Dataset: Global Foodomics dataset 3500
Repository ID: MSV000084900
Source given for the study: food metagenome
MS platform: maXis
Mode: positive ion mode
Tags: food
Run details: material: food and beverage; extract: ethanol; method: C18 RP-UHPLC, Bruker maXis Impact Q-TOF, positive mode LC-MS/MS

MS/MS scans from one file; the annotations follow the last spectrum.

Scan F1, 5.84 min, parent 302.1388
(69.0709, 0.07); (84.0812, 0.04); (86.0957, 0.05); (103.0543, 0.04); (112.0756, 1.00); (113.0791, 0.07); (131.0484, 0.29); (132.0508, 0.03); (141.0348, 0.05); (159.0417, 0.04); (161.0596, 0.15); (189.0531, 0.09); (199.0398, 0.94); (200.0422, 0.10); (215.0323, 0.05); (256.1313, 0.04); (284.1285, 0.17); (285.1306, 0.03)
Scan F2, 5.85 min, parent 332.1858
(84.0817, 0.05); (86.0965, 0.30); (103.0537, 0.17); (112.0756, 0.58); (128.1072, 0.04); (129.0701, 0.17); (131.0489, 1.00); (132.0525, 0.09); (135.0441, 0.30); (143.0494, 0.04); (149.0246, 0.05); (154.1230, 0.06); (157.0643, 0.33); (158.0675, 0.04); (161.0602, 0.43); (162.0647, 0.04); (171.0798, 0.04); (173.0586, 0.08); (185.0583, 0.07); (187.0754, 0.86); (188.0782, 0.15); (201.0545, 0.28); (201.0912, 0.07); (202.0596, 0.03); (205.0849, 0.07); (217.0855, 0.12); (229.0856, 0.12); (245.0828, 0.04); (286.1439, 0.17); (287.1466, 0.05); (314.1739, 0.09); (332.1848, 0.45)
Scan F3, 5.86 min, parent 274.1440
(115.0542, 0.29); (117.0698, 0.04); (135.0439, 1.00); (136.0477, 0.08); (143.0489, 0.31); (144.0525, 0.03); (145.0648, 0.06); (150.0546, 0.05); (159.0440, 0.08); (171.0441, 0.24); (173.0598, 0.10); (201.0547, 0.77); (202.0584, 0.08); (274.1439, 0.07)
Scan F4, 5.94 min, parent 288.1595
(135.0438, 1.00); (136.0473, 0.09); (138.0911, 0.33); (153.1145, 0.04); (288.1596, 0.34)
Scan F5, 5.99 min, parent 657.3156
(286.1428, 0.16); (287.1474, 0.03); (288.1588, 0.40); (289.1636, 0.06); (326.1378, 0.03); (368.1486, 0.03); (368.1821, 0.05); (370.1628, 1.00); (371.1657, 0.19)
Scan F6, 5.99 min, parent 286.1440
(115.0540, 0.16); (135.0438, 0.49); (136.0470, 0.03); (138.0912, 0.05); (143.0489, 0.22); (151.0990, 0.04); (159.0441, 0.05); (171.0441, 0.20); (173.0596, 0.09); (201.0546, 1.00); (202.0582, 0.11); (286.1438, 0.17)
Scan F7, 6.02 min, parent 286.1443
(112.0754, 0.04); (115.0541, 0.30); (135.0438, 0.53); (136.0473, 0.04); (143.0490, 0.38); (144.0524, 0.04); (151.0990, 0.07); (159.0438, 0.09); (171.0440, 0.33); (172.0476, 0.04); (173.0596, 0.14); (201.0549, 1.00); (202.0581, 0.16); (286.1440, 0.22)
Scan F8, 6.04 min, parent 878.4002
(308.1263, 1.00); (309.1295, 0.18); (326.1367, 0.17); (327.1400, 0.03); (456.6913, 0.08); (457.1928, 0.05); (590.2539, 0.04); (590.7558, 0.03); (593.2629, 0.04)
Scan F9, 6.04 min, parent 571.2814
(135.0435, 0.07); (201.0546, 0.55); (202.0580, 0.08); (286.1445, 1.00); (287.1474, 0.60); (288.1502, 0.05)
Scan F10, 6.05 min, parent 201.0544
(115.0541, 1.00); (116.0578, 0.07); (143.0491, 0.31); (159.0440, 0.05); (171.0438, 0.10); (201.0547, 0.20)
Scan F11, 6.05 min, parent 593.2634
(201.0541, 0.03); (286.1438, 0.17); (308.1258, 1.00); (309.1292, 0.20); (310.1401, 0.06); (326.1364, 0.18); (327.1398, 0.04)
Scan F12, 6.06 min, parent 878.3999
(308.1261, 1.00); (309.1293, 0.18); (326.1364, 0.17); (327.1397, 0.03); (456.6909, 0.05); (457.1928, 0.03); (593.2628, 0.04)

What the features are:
F1 (302.1388): [M+H]+ of C17H19NO4; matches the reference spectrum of O=C(C1OC1C=Cc1ccc2c(c1)OCO2)N1CCCCC1. Compound class: Benzodioxoles.
F2 (332.1858): Peaks explained: 187.0754 C12H11O2+, 161.0602 C10H9O2+, 131.0489 C9H7O+, 112.0756 C6H10NO+. Composition C19H26NO4+; not identified further. Likely class: Benzodioxoles.
F3 (274.1440): Putatively Piperlonguminine (C16H19NO3, [M+H]+): CC(C)CNC(=O)C=CC=Cc1ccc2c(c1)OCO2. Compound class: Organoheterocyclic compounds > Benzodioxoles.
F4 (288.1595): Piperanine, C17H21NO3, [M+H]+, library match (level 2). SMILES O=C(C=CCCc1ccc2c(c1)OCO2)N1CCCCC1. Class: Benzodioxoles. Possibly an in-source product of F5.
F5 (657.3156): No confident match or formula.
F6 (286.1440): C17H19NO3, seen as [M+H]+. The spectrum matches Piperine, O=C(C=CC=Cc1ccc2c(c1)OCO2)N1CCCCC1 (MSI level 2). Compound class: Alkaloids and derivatives. May be an in-source fragment of F5.
F7 (286.1443): Main product ions: 201.0549 C12H9O3+, 171.0440 C11H7O2+, 143.0490 C10H7O+. Piperine, C17H19NO3, [M+H]+, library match (level 2). SMILES c12cc(C=CC=CC(=O)N3CCCCC3)ccc1OCO2. (Alkaloids and derivatives) May be an in-source fragment of F5.
F8 (878.4002): Unassigned.
F9 (571.2814): Fragment formulas: 286.1445 C17H20NO3+, 201.0546 C12H9O3+. Composition C34H39N2O6+; not identified further. Likely class: Benzodioxoles.
F10 (201.0544): Peaks explained: 143.0491 C10H7O+, 115.0541 C9H7+. Composition C12H9O3+; not identified further. Likely class: Benzodioxoles.
F11 (593.2634): Assigned ions: 326.1364 C17H21NNaO4+, 308.1258 C17H19NNaO3+. Composition C34H38N2NaO6+; not identified further.
F12 (878.3999): Unknown.
